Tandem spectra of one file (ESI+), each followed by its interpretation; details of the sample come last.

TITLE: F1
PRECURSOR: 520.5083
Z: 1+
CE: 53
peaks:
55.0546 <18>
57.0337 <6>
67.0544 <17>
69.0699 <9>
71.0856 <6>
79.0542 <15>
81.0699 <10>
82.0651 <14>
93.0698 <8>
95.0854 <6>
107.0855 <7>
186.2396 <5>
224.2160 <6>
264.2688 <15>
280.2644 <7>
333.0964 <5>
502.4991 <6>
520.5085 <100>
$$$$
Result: Fragments are those of a ceramide. Mass fits Cer 18:1;O2/16:0, C34H67NO3, as [M+H-H2O]+. Retention 1100 s.
Peaks:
  520.5085 precursor
  502.4991 C34H64NO+ (H2O lost)
  280.2644 C18H34NO+
  264.2688 C18H34N+
  107.0855 C8H11+
  95.0854 C7H11+
  93.0698 C7H9+
  82.0651 C5H8N+
  81.0699 C6H9+
  79.0542 C6H7+
  71.0856 C5H11+
  69.0699 C5H9+
  67.0544 C5H7+
  57.0337 C3H5O+
  55.0546 C4H7+

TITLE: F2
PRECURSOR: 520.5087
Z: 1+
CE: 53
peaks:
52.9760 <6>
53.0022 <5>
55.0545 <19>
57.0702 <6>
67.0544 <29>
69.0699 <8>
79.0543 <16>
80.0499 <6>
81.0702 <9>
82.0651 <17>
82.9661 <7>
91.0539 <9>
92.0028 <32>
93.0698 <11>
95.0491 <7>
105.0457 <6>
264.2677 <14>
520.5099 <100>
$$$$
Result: Level 3: Cer 18:1;O2/16:0 | C34H67NO3 | [M+H-H2O]+. Retention 1075 s.
Peaks:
  520.5099 precursor
  95.0491 C6H7O+
  93.0698 C7H9+
  91.0539 C7H7+
  82.0651 C5H8N+
  81.0702 C6H9+
  80.0499 C5H6N+
  79.0543 C6H7+
  69.0699 C5H9+
  67.0544 C5H7+
  57.0702 C4H9+
  55.0545 C4H7+
  53.0022 C3HO+

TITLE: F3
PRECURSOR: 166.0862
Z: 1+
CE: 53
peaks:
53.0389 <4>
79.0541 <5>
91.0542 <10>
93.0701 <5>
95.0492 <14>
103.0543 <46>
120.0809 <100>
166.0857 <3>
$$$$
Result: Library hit: Phenylalanine; C9H11NO2; [M+H]+; c1cccc(CC(N)C(=O)O)c1. Retention 1103 s.
Peaks:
  166.0857 precursor
  120.0809 C8H10N+ phenylalanine immonium
  103.0543 C8H7+ (CH5NO2 lost)
  95.0492 C6H7O+ (C3H5NO lost)
  93.0701 C7H9+ (C2H3NO2 lost)
  91.0542 C7H7+ benzyl/tropylium
  79.0541 C6H7+ (C3H5NO2 lost)
  53.0389 C4H5+ (C5H7NO2 lost)

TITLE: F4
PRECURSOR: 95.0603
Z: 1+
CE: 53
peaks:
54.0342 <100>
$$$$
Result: Composition C5H7N2+; not identified further. Retention 1093 s.
Peaks:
  54.0342 C3H4N+ (C2H3N lost)

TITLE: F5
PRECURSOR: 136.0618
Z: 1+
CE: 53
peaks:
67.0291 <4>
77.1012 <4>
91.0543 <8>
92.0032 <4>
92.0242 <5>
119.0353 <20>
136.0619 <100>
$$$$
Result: Composition C5H6N5+; not identified further. Class: Imidazopyrimidines. Retention 1074 s.
Peaks:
  136.0619 precursor
  119.0353 C5H3N4+ (NH3 lost)
  92.0242 C4H2N3+ (CH4N2 lost)
  67.0291 C3H3N2+ (C2H3N3 lost)

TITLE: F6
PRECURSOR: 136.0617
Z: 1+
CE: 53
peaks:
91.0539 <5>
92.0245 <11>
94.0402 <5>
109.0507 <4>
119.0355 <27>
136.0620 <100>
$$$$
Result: Composition C5H6N5+; not identified further. Retention 1097 s.
Peaks:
  136.0620 precursor
  119.0355 C5H3N4+ (NH3 lost)
  109.0507 C4H5N4+ (HCN lost)
  94.0402 C4H4N3+ (CH2N2 lost)
  92.0245 C4H2N3+ (CH4N2 lost)

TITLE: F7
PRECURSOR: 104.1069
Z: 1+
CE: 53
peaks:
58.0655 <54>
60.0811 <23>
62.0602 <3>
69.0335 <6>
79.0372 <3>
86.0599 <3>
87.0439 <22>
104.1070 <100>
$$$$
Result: [M]+ of C5H14NO: Choline, C[N+](C)(C)CCO. Retention 1100 s.
Ranked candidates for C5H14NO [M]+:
  Choline, C[N+](C)(C)CCO (0.95)
  something else (0.05)
Peaks:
  104.1070 precursor
  62.0602 C2H8NO+ (C3H6 lost)
  60.0811 C3H10N+ protonated trimethylamine
  58.0655 C3H8N+ dimethyliminium

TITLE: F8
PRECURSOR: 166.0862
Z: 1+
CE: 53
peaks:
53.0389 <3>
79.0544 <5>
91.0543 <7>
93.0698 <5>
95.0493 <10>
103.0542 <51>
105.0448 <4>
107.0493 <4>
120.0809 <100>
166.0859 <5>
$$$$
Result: Phenylalanine, C9H11NO2, [M+H]+, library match (level 2). SMILES NC(Cc1ccccc1)C(=O)O. Retention 1080 s.
Peaks:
  166.0859 precursor
  120.0809 C8H10N+ phenylalanine immonium
  107.0493 C7H7O+ (C2H5NO lost)
  103.0542 C8H7+ (CH5NO2 lost)
  95.0493 C6H7O+ (C3H5NO lost)
  93.0698 C7H9+ (C2H3NO2 lost)
  91.0543 C7H7+ benzyl/tropylium
  79.0544 C6H7+ (C3H5NO2 lost)
  53.0389 C4H5+ (C5H7NO2 lost)

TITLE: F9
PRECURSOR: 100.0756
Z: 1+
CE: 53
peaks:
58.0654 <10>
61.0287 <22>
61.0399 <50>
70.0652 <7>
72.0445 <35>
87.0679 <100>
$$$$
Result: Composition C5H10NO+; not identified further. Retention 1074 s.
Peaks:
  72.0445 C3H6NO+ (C2H4 lost)
  70.0652 C4H8N+ (CH2O lost)
  58.0654 C3H8N+ (C2H2O lost)

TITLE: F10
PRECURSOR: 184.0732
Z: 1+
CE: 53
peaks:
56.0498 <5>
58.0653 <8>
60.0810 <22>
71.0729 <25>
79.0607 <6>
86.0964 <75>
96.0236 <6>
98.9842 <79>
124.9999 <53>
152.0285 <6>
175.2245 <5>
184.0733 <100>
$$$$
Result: Composition C5H15NO4P+; not identified further. Retention 1094 s.
Peaks:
  184.0733 precursor
  124.9999 C2H6O4P+ (C3H9N lost)
  98.9842 H4O4P+ (C5H11N lost)
  86.0964 C5H12N+ (H3PO4 lost)
  60.0810 C3H10N+ (C2H5O4P lost)
  58.0653 C3H8N+ (C2H7O4P lost)
  56.0498 C3H6N+ (C2H9O4P lost)

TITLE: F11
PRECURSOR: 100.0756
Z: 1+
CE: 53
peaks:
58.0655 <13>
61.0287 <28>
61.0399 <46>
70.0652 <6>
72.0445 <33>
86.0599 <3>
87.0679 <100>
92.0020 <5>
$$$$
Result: Composition C5H10NO+; not identified further. Retention 1078 s.
Peaks:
  72.0445 C3H6NO+ (C2H4 lost)
  70.0652 C4H8N+ (CH2O lost)
  58.0655 C3H8N+ (C2H2O lost)

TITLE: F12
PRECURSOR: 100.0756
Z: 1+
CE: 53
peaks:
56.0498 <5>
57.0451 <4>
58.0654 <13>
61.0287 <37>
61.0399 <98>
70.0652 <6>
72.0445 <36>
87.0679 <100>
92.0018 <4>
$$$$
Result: Composition C5H10NO+; not identified further. Retention 1097 s.
Peaks:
  72.0445 C3H6NO+ (C2H4 lost)
  70.0652 C4H8N+ (CH2O lost)
  58.0654 C3H8N+ (C2H2O lost)
  56.0498 C3H6N+ (C2H4O lost)

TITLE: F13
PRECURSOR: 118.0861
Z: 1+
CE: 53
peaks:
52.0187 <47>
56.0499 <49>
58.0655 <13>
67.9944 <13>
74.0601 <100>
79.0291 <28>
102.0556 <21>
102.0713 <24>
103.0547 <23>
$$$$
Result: Composition C5H12NO2+; not identified further. Retention 1100 s.
Peaks:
  102.0556 C4H8NO2+ (CH4 lost)
  74.0601 C3H8NO+ (C2H4O lost)
  58.0655 C3H8N+ (C2H4O2 lost)
  56.0499 C3H6N+ (C2H6O2 lost)
  52.0187 C3H2N+ (C2H10O2 lost)

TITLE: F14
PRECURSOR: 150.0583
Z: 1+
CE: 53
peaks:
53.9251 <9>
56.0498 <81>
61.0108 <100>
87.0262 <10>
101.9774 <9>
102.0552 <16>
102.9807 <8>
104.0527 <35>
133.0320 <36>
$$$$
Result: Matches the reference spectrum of Methionine. Formula C5H11NO2S, ion [M+H]+, structure CSCCC(N)C(=O)O. Retention 1084 s.
Peaks:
  133.0320 C5H9O2S+ (NH3 lost)
  104.0527 C4H10NS+ (CH2O2 lost)
  102.0552 C4H8NO2+ (CH4S lost)
  61.0108 C2H5S+ (C3H7NO2 lost)
  56.0498 C3H6N+ (C2H6O2S lost)

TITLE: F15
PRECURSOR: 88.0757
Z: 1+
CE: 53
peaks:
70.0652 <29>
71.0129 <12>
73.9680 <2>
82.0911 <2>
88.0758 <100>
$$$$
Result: Likely formula C4H9NO ([M+H]+, ion C4H10NO+). Retention 1084 s.
Ranked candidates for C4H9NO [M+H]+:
  2-(1-Aziridinyl)ethanol, OCCN1CC1 (0.15)
  pyrrolidin-3-ol, OC1CCNC1 (0.06)
  Morpholine, C1COCCN1 (0.06)
  3-aminobutan-2-one, CC(=O)C(C)N (0.04)
  something else (0.69)
Peaks:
  88.0758 precursor
  70.0652 C4H8N+ (H2O lost)

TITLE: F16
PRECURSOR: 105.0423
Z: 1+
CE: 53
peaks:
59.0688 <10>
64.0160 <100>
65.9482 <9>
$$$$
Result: Composition C4H6N2Na+; not identified further. Another ion of the same compound would help confirm this. Retention 1090 s.
Peaks:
  64.0160 C2H3NNa+ (C2H3N lost)

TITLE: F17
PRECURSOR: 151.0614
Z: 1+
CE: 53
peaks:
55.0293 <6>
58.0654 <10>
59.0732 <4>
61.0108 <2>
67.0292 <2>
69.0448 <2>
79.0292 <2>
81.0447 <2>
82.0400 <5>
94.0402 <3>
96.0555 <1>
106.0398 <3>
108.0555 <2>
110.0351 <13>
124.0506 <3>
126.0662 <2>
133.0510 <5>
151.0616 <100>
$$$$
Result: Composition C6H7N4O+; not identified further. Retention 1087 s.
Peaks:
  151.0616 precursor
  133.0510 C6H5N4+ (H2O lost)
  124.0506 C5H6N3O+ (HCN lost)
  110.0351 C4H4N3O+ (C2H3N lost)
  108.0555 C5H6N3+ (HNCO lost)
  106.0398 C5H4N3+ (CH3NO lost)
  96.0555 C4H6N3+ (C2HNO lost)
  94.0402 C4H4N3+ (C2H3NO lost)
  82.0400 C3H4N3+ (C3H3NO lost)
  81.0447 C4H5N2+ (C2H2N2O lost)
  79.0292 C4H3N2+ (C2H4N2O lost)
  69.0448 C3H5N2+ (C3H2N2O lost)
  67.0292 C3H3N2+ (C3H4N2O lost)
  55.0293 C2H3N2+ (C4H4N2O lost)

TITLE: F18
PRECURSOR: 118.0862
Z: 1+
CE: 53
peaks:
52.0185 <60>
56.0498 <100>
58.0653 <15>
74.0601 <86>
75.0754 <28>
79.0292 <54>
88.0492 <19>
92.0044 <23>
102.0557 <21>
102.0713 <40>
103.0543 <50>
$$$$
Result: Composition C5H12NO2+; not identified further. Retention 1094 s.
Peaks:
  102.0557 C4H8NO2+ (CH4 lost)
  74.0601 C3H8NO+ (C2H4O lost)
  58.0653 C3H8N+ (C2H4O2 lost)
  56.0498 C3H6N+ (C2H6O2 lost)
  52.0185 C3H2N+ (C2H10O2 lost)

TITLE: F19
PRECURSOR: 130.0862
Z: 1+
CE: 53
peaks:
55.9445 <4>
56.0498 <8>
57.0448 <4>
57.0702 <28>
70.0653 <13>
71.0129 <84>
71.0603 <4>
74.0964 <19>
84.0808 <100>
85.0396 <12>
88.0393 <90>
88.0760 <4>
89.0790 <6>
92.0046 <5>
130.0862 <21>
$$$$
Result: Likely formula C6H11NO2 ([M+H]+, ion C6H12NO2+). Retention 1093 s.
Ranked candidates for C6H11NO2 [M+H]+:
  Pipecolic acid, O=C(O)C1CCCCN1 (0.33)
  2-iminohexanoic acid, CCCCC(=N)C(=O)O (0.04)
  something else (0.63)
Peaks:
  130.0862 precursor
  88.0760 C4H10NO+ (C2H2O lost)
  88.0393 C3H6NO2+ (C3H6 lost)
  84.0808 C5H10N+ (CH2O2 lost)
  74.0964 C4H12N+ (C2O2 lost)
  71.0129 C3H3O2+ (C3H9N lost)
  70.0653 C4H8N+ (C2H4O2 lost)
  57.0702 C4H9+ (C2H3NO2 lost)
  56.0498 C3H6N+ (C3H6O2 lost)

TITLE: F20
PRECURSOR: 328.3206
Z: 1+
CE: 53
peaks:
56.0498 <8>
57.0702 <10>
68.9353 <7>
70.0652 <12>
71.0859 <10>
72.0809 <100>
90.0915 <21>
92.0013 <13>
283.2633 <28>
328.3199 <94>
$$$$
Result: Likely formula C20H41NO2 ([M+H]+, ion C20H42NO2+). Retention 1084 s.
Ranked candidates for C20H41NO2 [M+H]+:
  2-(dimethylamino)ethyl hexadecanoate, CCCCCCCCCCCCCCCC(=O)OCCN(C)C (0.16)
  1-(dimethylamino)ethyl hexadecanoate, CCCCCCCCCCCCCCCC(=O)OC(C)N(C)C (0.09)
  something else (0.75)
Peaks:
  328.3199 precursor
  283.2633 C18H35O2+ (C2H7N lost)
  90.0915 C4H12NO+
  72.0809 C4H10N+
  71.0859 C5H11+
  70.0652 C4H8N+
  57.0702 C4H9+
  56.0498 C3H6N+

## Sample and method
Mass spectrometer: Thermo Q Exactive Orbitrap
Preparation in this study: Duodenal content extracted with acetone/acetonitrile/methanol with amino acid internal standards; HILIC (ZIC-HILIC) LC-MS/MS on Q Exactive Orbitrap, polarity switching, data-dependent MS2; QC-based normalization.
Run type: pooled QC
Run details: material: Duodenum; chromatography: HILIC; Merck SeQuant ZIC-HILIC (150 x 2.1 mm, 5 µm); treatment group: Quality Control
Study: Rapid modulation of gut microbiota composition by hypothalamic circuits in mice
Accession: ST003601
